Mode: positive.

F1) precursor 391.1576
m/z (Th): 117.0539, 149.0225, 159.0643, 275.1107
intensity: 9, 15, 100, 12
Formula only (level 4): ion C17H27O10+; adduct uncertain. Observed at 5.5 min.
Fragment ions: 275.1107: C12H19O7+; 159.0643: C7H11O4+; 149.0225: C8H5O3+; 117.0539: C5H9O3+

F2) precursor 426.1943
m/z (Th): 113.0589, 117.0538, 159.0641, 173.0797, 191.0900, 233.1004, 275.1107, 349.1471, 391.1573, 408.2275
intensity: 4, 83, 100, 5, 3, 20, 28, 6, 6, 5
Ion C17H32NO11+, likely [M+NH4]+ of C17H28O11; structure open. Observed at 5.5 min.
Fragment ions: 391.1573: C17H27O10+ (loss of H2O + NH3); 349.1471: C15H25O9+ (loss of C2H7NO2); 275.1107: C12H19O7+; 233.1004: C10H17O6+; 173.0797: C8H13O4+; 159.0641: C7H11O4+; 117.0538: C5H9O3+; 113.0589: C6H9O2+

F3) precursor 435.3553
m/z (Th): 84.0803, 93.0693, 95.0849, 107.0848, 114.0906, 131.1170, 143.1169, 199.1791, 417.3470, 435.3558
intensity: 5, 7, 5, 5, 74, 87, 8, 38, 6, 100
Ion C26H47N2O3+, likely [M+H]+ of C26H46N2O3; structure open. Observed at 5.5 min.
Fragment ions: 435.3558: C26H47N2O3+ (precursor); 199.1791: C11H23N2O+; 143.1169: C7H15N2O+; 131.1170: C6H15N2O+; 114.0906: C6H12NO+; 107.0848: C8H11+; 95.0849: C7H11+; 93.0693: C7H9+; 84.0803: C5H10N+

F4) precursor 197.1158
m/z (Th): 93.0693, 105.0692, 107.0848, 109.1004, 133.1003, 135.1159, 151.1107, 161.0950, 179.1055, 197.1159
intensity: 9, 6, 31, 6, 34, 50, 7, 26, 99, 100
Putatively Loliolide (C11H16O3, [M+H]+): CC1(C)CC(O)CC2(C)OC(=O)C=C12 A positional isomer or stereoisomer could give the same spectrum. Observed at 4.9 min.
Fragment ions: 197.1159: C11H17O3+ (precursor); 179.1055: C11H15O2+ (loss of H2O); 161.0950: C11H13O+ (loss of 2 H2O); 151.1107: C10H15O+ (loss of CH2O2); 135.1159: C10H15+ (loss of CH2O3); 133.1003: C10H13+ (loss of CH2O2 + H2O); 109.1004: C8H13+ (loss of C3H4O3); 107.0848: C8H11+ (loss of C3H6O3); 105.0692: C8H9+ (loss of C3H8O3); 93.0693: C7H9+

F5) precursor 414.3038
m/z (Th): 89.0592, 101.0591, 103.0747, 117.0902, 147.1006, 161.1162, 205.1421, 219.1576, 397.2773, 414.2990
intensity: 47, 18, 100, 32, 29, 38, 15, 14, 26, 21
Ion C19H44NO8+, likely [M+NH4]+ of C19H40O8; structure open. Observed at 5.5 min.
Fragment ions: 414.2990: C19H44NO8+ (precursor); 397.2773: C19H41O8+ (loss of NH3); 219.1576: C11H23O4+; 205.1421: C10H21O4+; 161.1162: C8H17O3+; 147.1006: C7H15O3+; 117.0902: C6H13O2+; 103.0747: C5H11O2+; 101.0591: C5H9O2+; 89.0592: C4H9O2+

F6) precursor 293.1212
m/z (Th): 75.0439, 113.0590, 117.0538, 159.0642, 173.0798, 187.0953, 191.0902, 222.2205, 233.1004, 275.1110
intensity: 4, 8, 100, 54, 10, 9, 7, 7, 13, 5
Ion C12H21O8+, likely [M+H]+ of C12H20O8; structure open. Likely class: Glycerolipids. Observed at 4.4 min.
Structure candidates for C12H20O8 [M+H]+, most likely first: [3-(2,3-diacetyloxypropoxy)-2-hydroxypropyl] acetate, CC(=O)OCC(O)COCC(COC(C)=O)OC(C)=O, p=18%; CC(=O)OCC(COCC(CO)OC(C)=O)OC(C)=O, p=15%; [2-(2,3-diacetyloxypropoxy)-3-hydroxypropyl] acetate, CC(=O)OCC(CO)OCC(COC(C)=O)OC(C)=O, p=10%; other, p=57%
Fragment ions: 275.1110: C12H19O7+ (loss of H2O); 233.1004: C10H17O6+ (loss of C2H4O2); 191.0902: C8H15O5+; 187.0953: C9H15O4+; 173.0798: C8H13O4+; 159.0642: C7H11O4+; 117.0538: C5H9O3+; 113.0590: C6H9O2+

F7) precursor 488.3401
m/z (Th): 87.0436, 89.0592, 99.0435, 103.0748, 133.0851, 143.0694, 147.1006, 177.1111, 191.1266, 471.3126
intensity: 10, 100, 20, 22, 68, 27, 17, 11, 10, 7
Ion C22H50NO10+, likely [M+NH4]+ of C22H46O10; structure open. Likely class: Organooxygen compounds. Observed at 5.4 min.
Fragment ions: 471.3126: C22H47O10+ (loss of NH3); 191.1266: C9H19O4+; 177.1111: C8H17O4+; 147.1006: C7H15O3+; 143.0694: C7H11O3+; 133.0851: C6H13O3+; 103.0748: C5H11O2+; 99.0435: C5H7O2+; 89.0592: C4H9O2+; 87.0436: C4H7O2+

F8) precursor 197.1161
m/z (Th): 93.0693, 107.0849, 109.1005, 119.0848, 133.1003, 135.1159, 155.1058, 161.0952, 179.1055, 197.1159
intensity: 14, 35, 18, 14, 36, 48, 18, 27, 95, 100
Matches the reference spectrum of Loliolide. Formula C11H16O3, ion [M+H]+, structure CC1(C)CC(O)CC2(C)OC(=O)C=C12. Class: Organoheterocyclic compounds > Benzofurans. Observed at 4.6 min.
Fragment ions: 197.1159: C11H17O3+ (precursor); 179.1055: C11H15O2+ (loss of H2O); 161.0952: C11H13O+ (loss of 2 H2O); 135.1159: C10H15+ (loss of CH2O3); 133.1003: C10H13+ (loss of CH2O2 + H2O); 119.0848: C9H11+ (loss of C2H6O3); 109.1005: C8H13+ (loss of C3H4O3); 107.0849: C8H11+ (loss of C3H6O3); 93.0693: C7H9+

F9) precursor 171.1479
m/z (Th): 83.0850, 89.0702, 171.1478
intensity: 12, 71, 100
Ion C9H19N2O+, likely [M+H]+ of C9H18N2O; structure open. Observed at 5.2 min.
Structure candidates for C9H18N2O [M+H]+, most likely first: 2-amino-N-cyclohexylpropanamide, CC(N)C(=O)NC1CCCCC1, p=8%; 2-(methylamino)-N-(1-methylcyclopentyl)acetamide, CNCC(=O)NC1(C)CCCC1, p=4%; 1-Cyclohexyl-3-ethylurea, CCNC(=O)NC1CCCCC1, p=4%; other, p=84%
Fragment ions: 171.1478: C9H19N2O+ (precursor); 89.0702: C3H9N2O+ (loss of C6H10); 83.0850: C6H11+ (loss of C3H8N2O)

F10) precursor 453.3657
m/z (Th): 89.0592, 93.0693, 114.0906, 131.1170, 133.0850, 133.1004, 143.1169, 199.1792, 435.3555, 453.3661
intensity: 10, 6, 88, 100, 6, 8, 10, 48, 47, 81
Ion C26H49N2O4+, likely [M+H]+ of C26H48N2O4; structure open. Observed at 4.6 min.
Fragment ions: 453.3661: C26H49N2O4+ (precursor); 435.3555: C26H47N2O3+ (loss of H2O); 199.1792: C11H23N2O+; 143.1169: C7H15N2O+; 133.1004: C10H13+; 131.1170: C6H15N2O+; 114.0906: C6H12NO+; 93.0693: C7H9+

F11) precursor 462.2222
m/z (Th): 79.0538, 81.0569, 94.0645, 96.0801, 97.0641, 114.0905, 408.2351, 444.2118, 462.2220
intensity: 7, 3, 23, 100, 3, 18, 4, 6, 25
Ion C21H37NO8P+; neutral C21H36NO8P, RDBE 5; structure open. Observed at 5.1 min.
Fragment ions: 462.2220: C21H37NO8P+ (precursor); 444.2118: C21H35NO7P+ (loss of H2O); 114.0905: C6H12NO+; 96.0801: C6H10N+; 94.0645: C6H8N+; 79.0538: C6H7+

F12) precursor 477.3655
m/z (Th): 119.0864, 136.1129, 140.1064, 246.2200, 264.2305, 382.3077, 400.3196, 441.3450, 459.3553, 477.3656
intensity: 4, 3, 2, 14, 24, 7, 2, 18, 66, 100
Ion C28H49N2O4+, likely [M+H]+ of C28H48N2O4; structure open. Observed at 5.2 min.
Fragment ions: 477.3656: C28H49N2O4+ (precursor); 459.3553: C28H47N2O3+ (loss of H2O); 441.3450: C28H45N2O2+ (loss of 2 H2O); 382.3077: C26H40NO+ (loss of C2H9NO3); 264.2305: C17H30NO+; 246.2200: C17H28N+

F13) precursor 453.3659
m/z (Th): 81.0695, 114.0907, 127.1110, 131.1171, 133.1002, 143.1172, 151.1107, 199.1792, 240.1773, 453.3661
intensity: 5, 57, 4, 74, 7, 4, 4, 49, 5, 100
The ion is C26H49N2O4+. Observed at 4.8 min.
Fragment ions: 453.3661: C26H49N2O4+ (precursor); 199.1792: C11H23N2O+; 151.1107: C10H15O+; 143.1172: C7H15N2O+; 133.1002: C10H13+; 131.1171: C6H15N2O+; 127.1110: C8H15O+; 114.0907: C6H12NO+; 81.0695: C6H9+

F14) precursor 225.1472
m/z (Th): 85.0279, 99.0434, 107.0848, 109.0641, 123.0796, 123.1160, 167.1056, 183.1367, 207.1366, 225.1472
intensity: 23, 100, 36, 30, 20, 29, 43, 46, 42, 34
The ion is C13H21O3+. Observed at 5.0 min.
Fragment ions: 225.1472: C13H21O3+ (precursor); 207.1366: C13H19O2+ (loss of H2O); 183.1367: C11H19O2+ (loss of C2H2O); 167.1056: C10H15O2+ (loss of C3H6O); 123.1160: C9H15+; 123.0796: C8H11O+; 109.0641: C7H9O+; 107.0848: C8H11+; 99.0434: C5H7O2+; 85.0279: C4H5O2+

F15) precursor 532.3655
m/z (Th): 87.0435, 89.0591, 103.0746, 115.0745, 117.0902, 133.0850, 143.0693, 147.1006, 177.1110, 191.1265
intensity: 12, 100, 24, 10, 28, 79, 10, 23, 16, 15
Ion C24H54NO11+, likely [M+NH4]+ of C24H50O11; structure open. Likely class: Organooxygen compounds. Observed at 5.5 min.
Structure candidates for C24H50O11 [M+NH4]+, most likely first: COCCOCCOCCOCCOCCOCCOCCOCCOCCOCCOC(C)C, p=11%; other, p=89%
Fragment ions: 191.1265: C9H19O4+; 177.1110: C8H17O4+; 147.1006: C7H15O3+; 143.0693: C7H11O3+; 133.0850: C6H13O3+; 117.0902: C6H13O2+; 115.0745: C6H11O2+; 103.0746: C5H11O2+; 89.0591: C4H9O2+; 87.0435: C4H7O2+

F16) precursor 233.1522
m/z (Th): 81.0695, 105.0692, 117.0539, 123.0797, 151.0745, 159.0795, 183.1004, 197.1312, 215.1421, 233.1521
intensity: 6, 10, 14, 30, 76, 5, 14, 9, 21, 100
The ion is C15H21O2+. Observed at 5.4 min.
Fragment ions: 233.1521: C15H21O2+ (precursor); 215.1421: C15H19O+ (loss of H2O); 197.1312: C15H17+ (loss of 2 H2O); 159.0795: C11H11O+ (loss of C4H10O); 151.0745: C9H11O2+ (loss of C6H10); 123.0797: C8H11O+; 105.0692: C8H9+; 81.0695: C6H9+

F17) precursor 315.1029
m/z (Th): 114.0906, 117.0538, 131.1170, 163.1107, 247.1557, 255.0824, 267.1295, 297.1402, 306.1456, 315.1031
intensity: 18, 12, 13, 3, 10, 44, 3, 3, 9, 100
Ion C12H20NaO8+, likely [M+Na]+ of C12H20O8; structure open. Likely class: Glycerolipids. Observed at 4.5 min.
Structure candidates for C12H20O8 [M+Na]+, most likely first: [3-(2,3-diacetyloxypropoxy)-2-hydroxypropyl] acetate, CC(=O)OCC(O)COCC(COC(C)=O)OC(C)=O, p=23%; CC(=O)OCC(COCC(CO)OC(C)=O)OC(C)=O, p=15%; [2-(2,3-diacetyloxypropoxy)-3-hydroxypropyl] acetate, CC(=O)OCC(CO)OCC(COC(C)=O)OC(C)=O, p=7%; [3-acetyloxy-2-(2-acetyloxy-1-methoxyethoxy)propyl] acetate, COC(COC(C)=O)OC(COC(C)=O)COC(C)=O, p=6%; 2,3-diacetyloxypropyl 3,4-dihydroxypentanoate, CC(=O)OCC(COC(=O)CC(O)C(C)O)OC(C)=O, p=3%; other, p=46%
Fragment ions: 315.1031: C12H20NaO8+ (precursor); 255.0824: C10H16NaO6+ (loss of C2H4O2); 163.1107: C11H15O+; 117.0538: C5H9O3+

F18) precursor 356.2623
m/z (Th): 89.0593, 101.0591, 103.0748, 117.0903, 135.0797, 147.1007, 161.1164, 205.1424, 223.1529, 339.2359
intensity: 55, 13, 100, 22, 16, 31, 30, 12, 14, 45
Ion C16H38NO7+, likely [M+NH4]+ of C16H34O7; structure open. Observed at 4.8 min.
Structure candidates for C16H34O7 [M+NH4]+, most likely first: OCCCOCCCOCCCOCCCOCCOCCO (in silico), p=7%; CC(O)COC(C)COC(C)COC(C)COCCOCCO, p=4%; other, p=89%
Fragment ions: 339.2359: C16H35O7+ (loss of NH3); 223.1529: C10H23O5+; 161.1164: C8H17O3+; 147.1007: C7H15O3+; 135.0797: C9H11O+; 117.0903: C6H13O2+; 103.0748: C5H11O2+; 101.0591: C5H9O2+; 89.0593: C4H9O2+

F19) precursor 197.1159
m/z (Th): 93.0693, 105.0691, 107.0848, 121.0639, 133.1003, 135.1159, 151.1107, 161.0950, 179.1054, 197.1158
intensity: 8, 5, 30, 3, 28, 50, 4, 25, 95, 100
[M+H]+ of Loliolide (C11H16O3); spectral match. CC1(C)CC(O)CC2(C)OC(=O)C=C12 A positional isomer or stereoisomer could give the same spectrum. Belongs to Organoheterocyclic compounds / Benzofurans. Observed at 4.7 min.
Fragment ions: 197.1158: C11H17O3+ (precursor); 179.1054: C11H15O2+ (loss of H2O); 161.0950: C11H13O+ (loss of 2 H2O); 151.1107: C10H15O+ (loss of CH2O2); 135.1159: C10H15+ (loss of CH2O3); 133.1003: C10H13+ (loss of CH2O2 + H2O); 121.0639: C8H9O+ (loss of C3H8O2); 107.0848: C8H11+ (loss of C3H6O3); 105.0691: C8H9+ (loss of C3H8O3); 93.0693: C7H9+

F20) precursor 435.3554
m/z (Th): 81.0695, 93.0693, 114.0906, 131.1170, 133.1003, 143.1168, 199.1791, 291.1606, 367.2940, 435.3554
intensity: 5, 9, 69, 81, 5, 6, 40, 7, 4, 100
Ion C26H47N2O3+, likely [M+H]+ of C26H46N2O3; structure open. Observed at 5.4 min.
Fragment ions: 435.3554: C26H47N2O3+ (precursor); 367.2940: C21H39N2O3+ (loss of C5H8); 199.1791: C11H23N2O+; 143.1168: C7H15N2O+; 133.1003: C10H13+; 131.1170: C6H15N2O+; 114.0906: C6H12NO+; 93.0693: C7H9+; 81.0695: C6H9+

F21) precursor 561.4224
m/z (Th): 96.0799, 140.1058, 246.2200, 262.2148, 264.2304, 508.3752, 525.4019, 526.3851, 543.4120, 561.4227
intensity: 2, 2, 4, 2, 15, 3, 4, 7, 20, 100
The ion is C33H57N2O5+. Observed at 4.9 min.
Fragment ions: 561.4227: C33H57N2O5+ (precursor); 543.4120: C33H55N2O4+ (loss of H2O); 526.3851: C33H52NO4+ (loss of H2O + NH3); 525.4019: C33H53N2O3+ (loss of 2 H2O); 508.3752: C33H50NO3+ (loss of 2 H2O + NH3); 264.2304: C17H30NO+; 262.2148: C17H28NO+; 246.2200: C17H28N+; 140.1058: C8H14NO+; 96.0799: C6H10N+

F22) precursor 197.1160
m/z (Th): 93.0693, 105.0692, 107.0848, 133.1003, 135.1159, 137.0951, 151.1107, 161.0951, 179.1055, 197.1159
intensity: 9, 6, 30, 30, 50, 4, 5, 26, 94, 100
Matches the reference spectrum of Loliolide. Formula C11H16O3, ion [M+H]+, structure C1C(O)CC2(C)OC(=O)C=C2C1(C)C. Isomers are not excluded. Class: Organoheterocyclic compounds > Benzofurans. Observed at 4.8 min.
Fragment ions: 197.1159: C11H17O3+ (precursor); 179.1055: C11H15O2+ (loss of H2O); 161.0951: C11H13O+ (loss of 2 H2O); 151.1107: C10H15O+ (loss of CH2O2); 137.0951: C9H13O+ (loss of C2H4O2); 135.1159: C10H15+ (loss of CH2O3); 133.1003: C10H13+ (loss of CH2O2 + H2O); 107.0848: C8H11+ (loss of C3H6O3); 105.0692: C8H9+ (loss of C3H8O3); 93.0693: C7H9+

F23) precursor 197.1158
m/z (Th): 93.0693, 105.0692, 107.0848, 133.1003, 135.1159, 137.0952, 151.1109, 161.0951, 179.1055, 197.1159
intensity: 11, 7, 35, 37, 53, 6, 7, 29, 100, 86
Putatively Loliolide (C11H16O3, [M+H]+): CC1(C)CC(O)CC2(C)OC(=O)C=C12 Regioisomers cannot be ruled out by MS2. Compound class: Benzofurans. Observed at 4.5 min.
Fragment ions: 197.1159: C11H17O3+ (precursor); 179.1055: C11H15O2+ (loss of H2O); 161.0951: C11H13O+ (loss of 2 H2O); 151.1109: C10H15O+ (loss of CH2O2); 137.0952: C9H13O+ (loss of C2H4O2); 135.1159: C10H15+ (loss of CH2O3); 133.1003: C10H13+ (loss of CH2O2 + H2O); 107.0848: C8H11+ (loss of C3H6O3); 105.0692: C8H9+ (loss of C3H8O3); 93.0693: C7H9+

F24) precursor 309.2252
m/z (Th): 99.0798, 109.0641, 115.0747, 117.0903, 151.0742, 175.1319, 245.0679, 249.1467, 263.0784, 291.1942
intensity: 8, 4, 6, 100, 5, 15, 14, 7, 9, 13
Ion C15H33O6+, likely [M+H]+ of C15H32O6; structure open. Observed at 5.3 min.
Structure candidates for C15H32O6 [M+H]+, most likely first: OCCCOCCCOCCCOCCCOCCCO, p=9%; PPG (5), CC(O)COC(C)COC(C)COC(C)COC(C)CO, p=6%; other, p=85%
Fragment ions: 175.1319: C9H19O3+; 151.0742: C9H11O2+; 117.0903: C6H13O2+; 115.0747: C6H11O2+; 109.0641: C7H9O+; 99.0798: C6H11O+

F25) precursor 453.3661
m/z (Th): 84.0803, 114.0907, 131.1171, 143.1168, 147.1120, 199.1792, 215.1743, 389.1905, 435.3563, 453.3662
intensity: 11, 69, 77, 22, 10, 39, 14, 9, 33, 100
Ion C26H49N2O4+, likely [M+H]+ of C26H48N2O4; structure open. Observed at 4.7 min.
Fragment ions: 453.3662: C26H49N2O4+ (precursor); 435.3563: C26H47N2O3+ (loss of H2O); 215.1743: C11H23N2O2+; 199.1792: C11H23N2O+; 147.1120: C6H15N2O2+; 143.1168: C7H15N2O+; 131.1171: C6H15N2O+; 114.0907: C6H12NO+; 84.0803: C5H10N+

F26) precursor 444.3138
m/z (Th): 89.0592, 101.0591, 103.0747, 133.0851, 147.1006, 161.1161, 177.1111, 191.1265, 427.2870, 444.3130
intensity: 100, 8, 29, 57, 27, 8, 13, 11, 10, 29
Ion C20H46NO9+, likely [M+NH4]+ of C20H42O9; structure open. Likely class: Organooxygen compounds. Observed at 5.3 min.
Fragment ions: 444.3130: C20H46NO9+ (precursor); 427.2870: C20H43O9+ (loss of NH3); 191.1265: C9H19O4+; 177.1111: C8H17O4+; 161.1161: C8H17O3+; 147.1006: C7H15O3+; 133.0851: C6H13O3+; 103.0747: C5H11O2+; 101.0591: C5H9O2+; 89.0592: C4H9O2+

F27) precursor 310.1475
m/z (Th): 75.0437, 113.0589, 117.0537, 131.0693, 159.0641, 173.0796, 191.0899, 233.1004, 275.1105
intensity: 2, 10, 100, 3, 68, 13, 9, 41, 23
The ion is C12H24NO8+. Likely class: Glycerolipids. Observed at 4.4 min.
Fragment ions: 275.1105: C12H19O7+ (loss of H2O + NH3); 233.1004: C10H17O6+ (loss of C2H7NO2); 191.0899: C8H15O5+; 173.0796: C8H13O4+; 159.0641: C7H11O4+; 117.0537: C5H9O3+; 113.0589: C6H9O2+

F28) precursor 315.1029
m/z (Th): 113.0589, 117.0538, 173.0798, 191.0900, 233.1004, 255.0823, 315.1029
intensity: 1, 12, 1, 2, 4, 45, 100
Ion C12H20NaO8+, likely [M+Na]+ of C12H20O8; structure open. Likely class: Glycerolipids. Observed at 4.3 min.
Structure candidates for C12H20O8 [M+Na]+, most likely first: [3-(2,3-diacetyloxypropoxy)-2-hydroxypropyl] acetate, CC(=O)OCC(O)COCC(COC(C)=O)OC(C)=O, p=33%; CC(=O)OCC(COCC(CO)OC(C)=O)OC(C)=O, p=16%; [2-(2,3-diacetyloxypropoxy)-3-hydroxypropyl] acetate, CC(=O)OCC(CO)OCC(COC(C)=O)OC(C)=O, p=9%; [3-acetyloxy-2-(2-acetyloxy-1-methoxyethoxy)propyl] acetate, COC(COC(C)=O)OC(COC(C)=O)COC(C)=O, p=3%; other, p=39%
Fragment ions: 315.1029: C12H20NaO8+ (precursor); 255.0823: C10H16NaO6+ (loss of C2H4O2); 233.1004: C10H17O6+ (loss of C2H3NaO2); 117.0538: C5H9O3+

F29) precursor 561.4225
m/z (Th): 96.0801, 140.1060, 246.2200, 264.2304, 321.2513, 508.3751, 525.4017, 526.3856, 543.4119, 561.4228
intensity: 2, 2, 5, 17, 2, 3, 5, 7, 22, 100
The ion is C33H57N2O5+. Observed at 4.8 min.
Fragment ions: 561.4228: C33H57N2O5+ (precursor); 543.4119: C33H55N2O4+ (loss of H2O); 526.3856: C33H52NO4+ (loss of H2O + NH3); 525.4017: C33H53N2O3+ (loss of 2 H2O); 508.3751: C33H50NO3+ (loss of 2 H2O + NH3); 321.2513: C19H33N2O2+; 264.2304: C17H30NO+; 246.2200: C17H28N+; 140.1060: C8H14NO+; 96.0801: C6H10N+

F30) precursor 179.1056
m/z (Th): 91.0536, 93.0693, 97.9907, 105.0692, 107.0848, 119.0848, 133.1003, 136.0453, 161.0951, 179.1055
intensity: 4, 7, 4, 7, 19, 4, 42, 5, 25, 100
The ion is C11H15O2+. Observed at 4.7 min.
Fragment ions: 179.1055: C11H15O2+ (precursor); 161.0951: C11H13O+ (loss of H2O); 133.1003: C10H13+ (loss of CH2O2); 119.0848: C9H11+ (loss of C2H4O2); 107.0848: C8H11+ (loss of C3H4O2); 105.0692: C8H9+ (loss of C3H6O2); 93.0693: C7H9+ (loss of C4H6O2); 91.0536: C7H7+ (loss of C4H8O2)

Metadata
Source given for the study: environmental samples
Instrument: Q Exactive
Setting: BEAST 2018 mesocosm experiment
Bloom: 3
Material: sea spray aerosol
Title: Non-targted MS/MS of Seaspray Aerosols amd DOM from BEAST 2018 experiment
